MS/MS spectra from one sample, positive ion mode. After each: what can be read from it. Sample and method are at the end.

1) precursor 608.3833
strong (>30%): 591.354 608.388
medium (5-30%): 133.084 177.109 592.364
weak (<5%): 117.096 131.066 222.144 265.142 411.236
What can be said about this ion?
C26H54O14, seen as [M+NH4]+; assigned to HO-PEG13-OH, OCCOCCOCCOCCOCCOCCOCCOCCOCCOCCOCCOCCOCCO. Likely class: Organooxygen compounds. RT = 2.9 min.
Candidates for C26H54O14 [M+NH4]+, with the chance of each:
- 100% HO-PEG13-OH, OCCOCCOCCOCCOCCOCCOCCOCCOCCOCCOCCOCCOCCO
- 0% something else
Peaks:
- 608.388 precursor
- 591.354 C26H55O14+
- 265.142 C15H21O4+
- 133.084 C6H13O3+ (piece *CCOCCOCCO)

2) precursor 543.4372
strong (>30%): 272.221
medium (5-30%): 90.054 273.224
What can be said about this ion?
Composition C30H59N2O6+; not identified further. Likely class: Carboxylic acids and derivatives. RT = 5.7 min.
Peaks:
- 272.221 C15H30NO3+
- 90.054 C3H8NO2+

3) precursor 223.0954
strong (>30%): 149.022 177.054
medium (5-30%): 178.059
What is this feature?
Diethyl phthalate, C12H14O4, [M+H]+, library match (level 2). SMILES O(CC)C(=O)c1ccccc1C(=O)OCC. (Benzenoids / Benzene and substituted derivatives). RT = 4.7 min.
Peaks:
- 177.054 C10H9O3+
- 149.022 C8H5O3+

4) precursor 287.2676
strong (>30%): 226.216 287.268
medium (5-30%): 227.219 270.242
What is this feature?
Ion C16H35N2O2+, likely [M+H]+ of C16H34N2O2; structure open. RT = 4.5 min.
Candidates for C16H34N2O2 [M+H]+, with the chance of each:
- 47% N-[2-(2-hydroxyethylamino)ethyl]dodecanamide, CCCCCCCCCCCC(=O)NCCNCCO
- 5% N-(2-aminoethyl)-N-(2-hydroxyethyl)dodecanamide, CCCCCCCCCCCC(=O)N(CCN)CCO
- 48% something else
Peaks:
- 287.268 precursor
- 270.242 C16H32NO2+
- 226.216 C14H28NO+

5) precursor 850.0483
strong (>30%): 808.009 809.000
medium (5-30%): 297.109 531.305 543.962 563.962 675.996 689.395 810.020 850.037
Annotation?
No annotation. RT = 4.7 min

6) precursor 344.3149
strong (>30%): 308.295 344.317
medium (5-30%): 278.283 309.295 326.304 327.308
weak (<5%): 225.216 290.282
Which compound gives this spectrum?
Composition C20H42NO3+; not identified further. RT = 5.5 min.
Peaks:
- 344.317 precursor
- 326.304 C20H40NO2+
- 308.295 C20H38NO+
- 290.282 C20H36N+
- 278.283 C19H36N+

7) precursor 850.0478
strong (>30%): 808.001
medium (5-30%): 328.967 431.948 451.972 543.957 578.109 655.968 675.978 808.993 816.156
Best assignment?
Unassigned. RT = 2.9 min

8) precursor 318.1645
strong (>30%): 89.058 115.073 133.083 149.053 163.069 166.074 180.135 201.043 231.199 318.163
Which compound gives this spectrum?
Not annotated. RT = 2.9 min

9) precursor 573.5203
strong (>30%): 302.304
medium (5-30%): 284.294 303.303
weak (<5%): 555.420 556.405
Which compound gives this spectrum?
Unassigned. RT = 5.8 min

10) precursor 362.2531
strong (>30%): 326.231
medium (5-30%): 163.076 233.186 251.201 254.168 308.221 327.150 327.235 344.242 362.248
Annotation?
Ion C18H36NO6+, likely [M+H]+ of C18H35NO6; structure open. Likely class: Carboxylic acids and derivatives. RT = 3.2 min.
Candidates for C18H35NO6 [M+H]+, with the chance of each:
- 17% O=C(O)CNC(=O)CCCCCCCC(O)C(O)CCCCCCO (in silico)
- 83% something else
Peaks:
- 344.242 C18H34NO5+
- 326.231 C18H32NO4+
- 308.221 C18H30NO3+
- 251.201 C16H27O2+
- 163.076 C10H11O2+

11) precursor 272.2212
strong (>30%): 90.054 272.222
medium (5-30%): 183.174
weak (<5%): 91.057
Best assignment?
Composition C15H30NO3+; not identified further. Likely class: Carboxylic acids and derivatives. RT = 5.8 min.
Peaks:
- 272.222 precursor
- 183.174 C12H23O+
- 90.054 C3H8NO2+

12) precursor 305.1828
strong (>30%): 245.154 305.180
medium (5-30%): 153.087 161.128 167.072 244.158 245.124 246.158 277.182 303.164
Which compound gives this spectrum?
Unknown. RT = 3.9 min

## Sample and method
Organism or sample type: Homo sapiens
Instrument: maXis
Preparation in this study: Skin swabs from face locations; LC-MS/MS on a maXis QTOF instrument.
Treatment: Colgate facial cleanser
Material: facial skin swab
Time: day 14, 88 hours after use
Dataset: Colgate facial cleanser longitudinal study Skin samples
Keywords: Facial cleanser, skin, temporal
MassIVE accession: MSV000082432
